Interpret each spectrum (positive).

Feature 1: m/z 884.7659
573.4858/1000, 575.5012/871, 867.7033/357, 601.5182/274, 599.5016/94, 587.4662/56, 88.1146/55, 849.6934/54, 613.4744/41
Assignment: triacylglycerol; TG 53:5; C56H98O6; [M+NH4]+. Sum composition; the individual chains are not resolved. tR 9.4 min.
Peaks:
601.5182 C39H69O4+
599.5016 C39H67O4+
587.4662 C37H63O5+
575.5012 C37H67O4+
573.4858 C37H65O4+

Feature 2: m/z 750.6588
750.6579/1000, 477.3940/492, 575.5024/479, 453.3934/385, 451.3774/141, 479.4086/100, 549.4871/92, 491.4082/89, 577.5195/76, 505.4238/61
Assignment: Lipid: TG 43:2 (C46H84O6, [M+NH4]+). Only the total of carbons and double bonds is known. tR 9.4 min.
Peaks:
750.6579 C46H88NO6+ (precursor)
577.5195 C37H69O4+
575.5024 C37H67O4+
549.4871 C35H65O4+
505.4238 C32H57O4+
491.4082 C31H55O4+
479.4086 C30H55O4+
477.3940 C30H53O4+
453.3934 C28H53O4+
451.3774 C28H51O4+

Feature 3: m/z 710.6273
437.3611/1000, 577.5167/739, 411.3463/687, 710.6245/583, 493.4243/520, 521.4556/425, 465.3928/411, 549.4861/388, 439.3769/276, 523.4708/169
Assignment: [M+NH4]+ of TG 40:1, C43H80O6 (rule-based lipid annotation). tR 9.1 min.
Peaks:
710.6245 C43H84NO6+ (precursor)
577.5167 C37H69O4+
549.4861 C35H65O4+
523.4708 C33H63O4+
521.4556 C33H61O4+
493.4243 C31H57O4+
465.3928 C29H53O4+
439.3769 C27H51O4+
437.3611 C27H49O4+
411.3463 C25H47O4+

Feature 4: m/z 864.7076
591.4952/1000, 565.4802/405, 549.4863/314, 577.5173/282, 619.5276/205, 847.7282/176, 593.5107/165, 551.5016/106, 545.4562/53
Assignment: Best ion formula, uncertain: C55H94NO6+. tR 9.4 min.
Peaks:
619.5276 C39H71O5+
593.5107 C37H69O5+
591.4952 C37H67O5+
577.5173 C37H69O4+
565.4802 C35H65O5+
551.5016 C35H67O4+
549.4863 C35H65O4+
545.4562 C35H61O4+

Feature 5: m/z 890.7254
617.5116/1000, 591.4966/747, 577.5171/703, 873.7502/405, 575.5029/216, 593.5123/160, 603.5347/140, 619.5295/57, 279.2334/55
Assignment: Best ion formula, uncertain: C57H96NO6+. tR 9.5 min.
Peaks:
619.5295 C39H71O5+
617.5116 C39H69O5+
603.5347 C39H71O4+
593.5123 C37H69O5+
591.4966 C37H67O5+
577.5171 C37H69O4+
575.5029 C37H67O4+
279.2334 C18H31O2+

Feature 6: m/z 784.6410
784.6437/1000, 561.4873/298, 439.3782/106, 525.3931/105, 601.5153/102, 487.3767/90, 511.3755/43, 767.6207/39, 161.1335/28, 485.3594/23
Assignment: triacylglycerol; TG 46:6; C49H82O6; [M+NH4]+. Sum composition; the individual chains are not resolved. tR 9.1 min.
Peaks:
784.6437 C49H86NO6+ (precursor)
767.6207 C49H83O6+ loss of NH3
601.5153 C39H69O4+
561.4873 C36H65O4+
525.3931 C34H53O4+
511.3755 C33H51O4+
487.3767 C31H51O4+
485.3594 C31H49O4+
439.3782 C27H51O4+
161.1335 C12H17+

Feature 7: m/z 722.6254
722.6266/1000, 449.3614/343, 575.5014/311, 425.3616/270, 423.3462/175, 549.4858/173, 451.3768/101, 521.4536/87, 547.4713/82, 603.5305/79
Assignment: triacylglycerol; TG 41:2; C44H80O6; [M+NH4]+. Only the total of carbons and double bonds is known. tR 9.0 min.
Peaks:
722.6266 C44H84NO6+ (precursor)
603.5305 C39H71O4+
575.5014 C37H67O4+
549.4858 C35H65O4+
547.4713 C35H63O4+
521.4536 C33H61O4+
451.3768 C28H51O4+
449.3614 C28H49O4+
425.3616 C26H49O4+
423.3462 C26H47O4+

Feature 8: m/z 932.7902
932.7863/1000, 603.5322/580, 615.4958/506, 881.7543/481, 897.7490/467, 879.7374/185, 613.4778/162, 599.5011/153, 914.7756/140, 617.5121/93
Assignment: Composition C57H106NO8+; not identified further. Class: Glycerolipids. Confidence 0.99. tR 9.2 min.
Peaks:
932.7863 C57H106NO8+ (precursor)
914.7756 C57H104NO7+ loss of H2O
897.7490 C57H101O7+ loss of H2O + NH3
879.7374 C57H99O6+ loss of 2 H2O + NH3
617.5121 C39H69O5+
615.4958 C39H67O5+
603.5322 C39H71O4+
599.5011 C39H67O4+

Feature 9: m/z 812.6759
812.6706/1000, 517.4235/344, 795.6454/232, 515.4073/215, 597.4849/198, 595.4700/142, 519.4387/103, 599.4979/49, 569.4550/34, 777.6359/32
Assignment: Level 3: TG 48:6 | C51H86O6 | [M+NH4]+. tR 9.2 min.
Peaks:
812.6706 C51H90NO6+ (precursor)
795.6454 C51H87O6+ loss of NH3
777.6359 C51H85O5+ loss of H2O + NH3
597.4849 C39H65O4+
595.4700 C39H63O4+
569.4550 C37H61O4+
519.4387 C33H59O4+
517.4235 C33H57O4+
515.4073 C33H55O4+

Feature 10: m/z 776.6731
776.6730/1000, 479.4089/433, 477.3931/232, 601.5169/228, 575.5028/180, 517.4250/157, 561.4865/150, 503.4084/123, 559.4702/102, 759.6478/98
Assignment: [M+NH4]+ of TG 45:3, C48H86O6 (rule-based lipid annotation). tR 9.4 min.
Peaks:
776.6730 C48H90NO6+ (precursor)
759.6478 C48H87O6+ loss of NH3
601.5169 C39H69O4+
575.5028 C37H67O4+
561.4865 C36H65O4+
559.4702 C36H63O4+
517.4250 C33H57O4+
503.4084 C32H55O4+
479.4089 C30H55O4+
477.3931 C30H53O4+

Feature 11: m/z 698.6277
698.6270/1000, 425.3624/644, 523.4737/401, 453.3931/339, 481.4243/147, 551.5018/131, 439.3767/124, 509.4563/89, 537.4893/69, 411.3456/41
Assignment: [M+NH4]+ of TG 39:0, C42H80O6 (rule-based lipid annotation). tR 9.2 min.
Peaks:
698.6270 C42H84NO6+ (precursor)
551.5018 C35H67O4+
537.4893 C34H65O4+
523.4737 C33H63O4+
509.4563 C32H61O4+
481.4243 C30H57O4+
453.3931 C28H53O4+
439.3767 C27H51O4+
425.3624 C26H49O4+
411.3456 C25H47O4+

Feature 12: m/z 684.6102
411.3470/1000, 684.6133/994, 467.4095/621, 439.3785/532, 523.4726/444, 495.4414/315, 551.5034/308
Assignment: [M+NH4]+ of TG 38:0, C41H78O6 (rule-based lipid annotation). tR 9.0 min.
Peaks:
684.6133 C41H82NO6+ (precursor)
551.5034 C35H67O4+
523.4726 C33H63O4+
495.4414 C31H59O4+
467.4095 C29H55O4+
439.3785 C27H51O4+
411.3470 C25H47O4+

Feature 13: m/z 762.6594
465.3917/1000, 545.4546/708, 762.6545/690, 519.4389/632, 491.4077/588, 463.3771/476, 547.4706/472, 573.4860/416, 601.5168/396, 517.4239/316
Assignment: [M+NH4]+ of TG 44:3, C47H84O6 (rule-based lipid annotation). Only the total of carbons and double bonds is known. tR 9.2 min.
Peaks:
762.6545 C47H88NO6+ (precursor)
601.5168 C39H69O4+
573.4860 C37H65O4+
547.4706 C35H63O4+
545.4546 C35H61O4+
519.4389 C33H59O4+
517.4239 C33H57O4+
491.4077 C31H55O4+
465.3917 C29H53O4+
463.3771 C29H51O4+

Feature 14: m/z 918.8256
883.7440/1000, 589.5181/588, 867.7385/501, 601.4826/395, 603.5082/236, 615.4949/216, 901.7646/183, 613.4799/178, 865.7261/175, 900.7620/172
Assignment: Unassigned. tR 9.0 min.

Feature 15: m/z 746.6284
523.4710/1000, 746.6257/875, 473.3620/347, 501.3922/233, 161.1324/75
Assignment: Ion C46H84NO6+, likely [M+NH4]+ of C46H80O6; structure open. Confidence 0.95. tR 9.1 min.
Peaks:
746.6257 C46H84NO6+ (precursor)
523.4710 C33H63O4+
501.3922 C32H53O4+
473.3620 C30H49O4+
161.1324 C12H17+
Possible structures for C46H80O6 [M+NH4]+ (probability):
CCCCCCCCCCCCCCCC(=O)OCC(COC(=O)CCCCCCCCCCCCC)OC(=O)C(C)c1ccc(CC(C)C)cc1 (in silico) 0.15
CCCCCCCCCCCCCCCC(=O)OCC(COC(=O)C(C)c1ccc(CC(C)C)cc1)OC(=O)CCCCCCCCCCCCC (in silico) 0.04
not listed 0.81

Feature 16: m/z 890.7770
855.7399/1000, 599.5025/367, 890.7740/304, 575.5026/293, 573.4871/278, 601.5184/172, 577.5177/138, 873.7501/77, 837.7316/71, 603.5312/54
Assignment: Ion C55H104NO7+, likely [M+NH4]+ of C55H100O7; structure open. Class: Glycerolipids. Confidence 0.99. tR 9.1 min.
Peaks:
890.7740 C55H104NO7+ (precursor)
873.7501 C55H101O7+ loss of NH3
855.7399 C55H99O6+ loss of H2O + NH3
837.7316 C55H97O5+ loss of 2 H2O + NH3
603.5312 C39H71O4+
601.5184 C39H69O4+
577.5177 C37H69O4+
575.5026 C37H67O4+
573.4871 C37H65O4+

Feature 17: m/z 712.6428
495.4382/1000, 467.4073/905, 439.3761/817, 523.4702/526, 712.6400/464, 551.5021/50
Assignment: Level 3: TG 40:0 | C43H82O6 | [M+NH4]+. Sum composition; the individual chains are not resolved. tR 9.3 min.
Peaks:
712.6400 C43H86NO6+ (precursor)
551.5021 C35H67O4+
523.4702 C33H63O4+
495.4382 C31H59O4+
467.4073 C29H55O4+
439.3761 C27H51O4+

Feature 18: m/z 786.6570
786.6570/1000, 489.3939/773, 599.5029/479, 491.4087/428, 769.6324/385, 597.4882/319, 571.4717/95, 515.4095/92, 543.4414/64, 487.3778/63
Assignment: triacylglycerol; TG 46:5; C49H84O6; [M+NH4]+. tR 9.0 min.
Peaks:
786.6570 C49H88NO6+ (precursor)
769.6324 C49H85O6+ loss of NH3
599.5029 C39H67O4+
597.4882 C39H65O4+
571.4717 C37H63O4+
543.4414 C35H59O4+
515.4095 C33H55O4+
491.4087 C31H55O4+
489.3939 C31H53O4+
487.3778 C31H51O4+

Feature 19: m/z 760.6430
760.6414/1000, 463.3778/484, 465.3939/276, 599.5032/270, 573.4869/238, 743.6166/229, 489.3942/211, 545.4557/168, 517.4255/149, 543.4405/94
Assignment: triacylglycerol; TG 44:4; C47H82O6; [M+NH4]+. tR 9.0 min.
Peaks:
760.6414 C47H86NO6+ (precursor)
743.6166 C47H83O6+ loss of NH3
599.5032 C39H67O4+
573.4869 C37H65O4+
545.4557 C35H61O4+
543.4405 C35H59O4+
517.4255 C33H57O4+
489.3942 C31H53O4+
465.3939 C29H53O4+
463.3778 C29H51O4+

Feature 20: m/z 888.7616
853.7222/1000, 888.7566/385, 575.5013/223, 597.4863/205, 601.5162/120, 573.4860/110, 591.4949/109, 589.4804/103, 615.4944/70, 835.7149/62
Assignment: Ion C55H102NO7+, likely [M+NH4]+ of C55H98O7; structure open. Class: Glycerolipids. Confidence 0.99. tR 9.0 min.
Peaks:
888.7566 C55H102NO7+ (precursor)
853.7222 C55H97O6+ loss of H2O + NH3
835.7149 C55H95O5+ loss of 2 H2O + NH3
615.4944 C39H67O5+
601.5162 C39H69O4+
591.4949 C37H67O5+
589.4804 C37H65O5+
575.5013 C37H67O4+
573.4860 C37H65O4+

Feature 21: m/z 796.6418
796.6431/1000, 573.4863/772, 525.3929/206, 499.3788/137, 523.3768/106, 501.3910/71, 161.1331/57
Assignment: Best ion formula, uncertain: C50H86NO6+. tR 9.0 min.
Peaks:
796.6431 C50H86NO6+ (precursor)
573.4863 C37H65O4+
525.3929 C34H53O4+
523.3768 C34H51O4+
501.3910 C32H53O4+
499.3788 C32H51O4+
161.1331 C12H17+

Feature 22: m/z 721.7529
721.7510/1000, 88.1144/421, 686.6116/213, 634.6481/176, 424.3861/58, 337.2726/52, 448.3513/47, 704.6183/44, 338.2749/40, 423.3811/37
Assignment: No confident match or formula. tR 8.9 min.

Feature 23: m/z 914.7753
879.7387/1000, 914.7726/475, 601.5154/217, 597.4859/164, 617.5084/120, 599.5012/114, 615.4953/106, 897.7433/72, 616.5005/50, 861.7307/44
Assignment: Ion C57H104NO7+, likely [M+NH4]+ of C57H100O7; structure open. Class: Glycerolipids. Confidence 0.96. tR 9.0 min.
Peaks:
914.7726 C57H104NO7+ (precursor)
879.7387 C57H99O6+ loss of H2O + NH3
861.7307 C57H97O5+ loss of 2 H2O + NH3
615.4953 C39H67O5+
601.5154 C39H69O4+
599.5012 C39H67O4+
597.4859 C39H65O4+

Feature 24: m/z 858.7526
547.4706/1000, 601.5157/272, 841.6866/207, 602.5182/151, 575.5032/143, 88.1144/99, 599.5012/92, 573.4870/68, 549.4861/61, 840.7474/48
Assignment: Lipid: TG 51:4 (C54H96O6, [M+NH4]+). Only the total of carbons and double bonds is known. tR 9.3 min.
Peaks:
840.7474 C54H98NO5+ loss of H2O
602.5182 C38H68NO4+
601.5157 C39H69O4+
599.5012 C39H67O4+
575.5032 C37H67O4+
573.4870 C37H65O4+
549.4861 C35H65O4+
547.4706 C35H63O4+

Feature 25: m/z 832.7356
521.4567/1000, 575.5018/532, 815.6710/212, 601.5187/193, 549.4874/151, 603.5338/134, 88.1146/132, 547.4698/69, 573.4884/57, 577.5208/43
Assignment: Composition C52H98NO6+; not identified further. Class: Glycerolipids. Confidence 0.97. tR 9.3 min.
Peaks:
603.5338 C39H71O4+
601.5187 C39H69O4+
577.5208 C37H69O4+
575.5018 C37H67O4+
573.4884 C37H65O4+
549.4874 C35H65O4+
547.4698 C35H63O4+
521.4567 C33H61O4+

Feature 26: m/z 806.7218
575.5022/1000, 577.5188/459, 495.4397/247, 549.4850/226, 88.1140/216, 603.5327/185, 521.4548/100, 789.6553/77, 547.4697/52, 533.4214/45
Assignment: Composition C50H96NO6+; not identified further. Class: Glycerolipids. Confidence 0.98. tR 9.2 min.
Peaks:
603.5327 C39H71O4+
577.5188 C37H69O4+
575.5022 C37H67O4+
549.4850 C35H65O4+
547.4697 C35H63O4+
521.4548 C33H61O4+
495.4397 C31H59O4+

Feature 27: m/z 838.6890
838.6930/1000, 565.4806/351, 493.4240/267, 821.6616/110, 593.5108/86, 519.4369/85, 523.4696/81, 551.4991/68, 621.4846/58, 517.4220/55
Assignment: Lipid: TG 50:7 (C53H88O6, [M+NH4]+). Only the total of carbons and double bonds is known. tR 9.4 min.
Peaks:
838.6930 C53H92NO6+ (precursor)
821.6616 C53H89O6+ loss of NH3
621.4846 C41H65O4+
593.5108 C37H69O5+
565.4806 C35H65O5+
523.4696 C33H63O4+
519.4369 C33H59O4+
517.4220 C33H57O4+
493.4240 C31H57O4+

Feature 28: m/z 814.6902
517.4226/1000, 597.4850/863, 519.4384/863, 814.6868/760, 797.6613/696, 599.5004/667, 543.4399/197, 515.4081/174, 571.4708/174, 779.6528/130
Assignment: triacylglycerol; TG 48:5; C51H88O6; [M+NH4]+. tR 9.4 min.
Peaks:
814.6868 C51H92NO6+ (precursor)
797.6613 C51H89O6+ loss of NH3
779.6528 C51H87O5+ loss of H2O + NH3
599.5004 C39H67O4+
597.4850 C39H65O4+
571.4708 C37H63O4+
543.4399 C35H59O4+
519.4384 C33H59O4+
517.4226 C33H57O4+
515.4081 C33H55O4+

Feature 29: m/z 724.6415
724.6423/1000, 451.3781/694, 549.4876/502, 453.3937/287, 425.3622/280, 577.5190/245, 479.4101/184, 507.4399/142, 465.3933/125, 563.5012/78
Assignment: Lipid: TG 41:1 (C44H82O6, [M+NH4]+). Sum composition; the individual chains are not resolved. tR 9.3 min.
Peaks:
724.6423 C44H86NO6+ (precursor)
577.5190 C37H69O4+
563.5012 C36H67O4+
549.4876 C35H65O4+
507.4399 C32H59O4+
479.4101 C30H55O4+
465.3933 C29H53O4+
453.3937 C28H53O4+
451.3781 C28H51O4+
425.3622 C26H49O4+

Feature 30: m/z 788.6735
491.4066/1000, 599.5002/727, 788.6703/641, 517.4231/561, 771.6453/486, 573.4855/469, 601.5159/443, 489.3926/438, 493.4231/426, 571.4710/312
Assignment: Level 3: TG 46:4 | C49H86O6 | [M+NH4]+. tR 9.3 min.
Peaks:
788.6703 C49H90NO6+ (precursor)
771.6453 C49H87O6+ loss of NH3
601.5159 C39H69O4+
599.5002 C39H67O4+
573.4855 C37H65O4+
571.4710 C37H63O4+
517.4231 C33H57O4+
493.4231 C31H57O4+
491.4066 C31H55O4+
489.3926 C31H53O4+

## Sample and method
Organism: Homo sapiens
Sample: treatment: vehicle control (untreated); material: white adipose tissue; method: positive ion mode
Study: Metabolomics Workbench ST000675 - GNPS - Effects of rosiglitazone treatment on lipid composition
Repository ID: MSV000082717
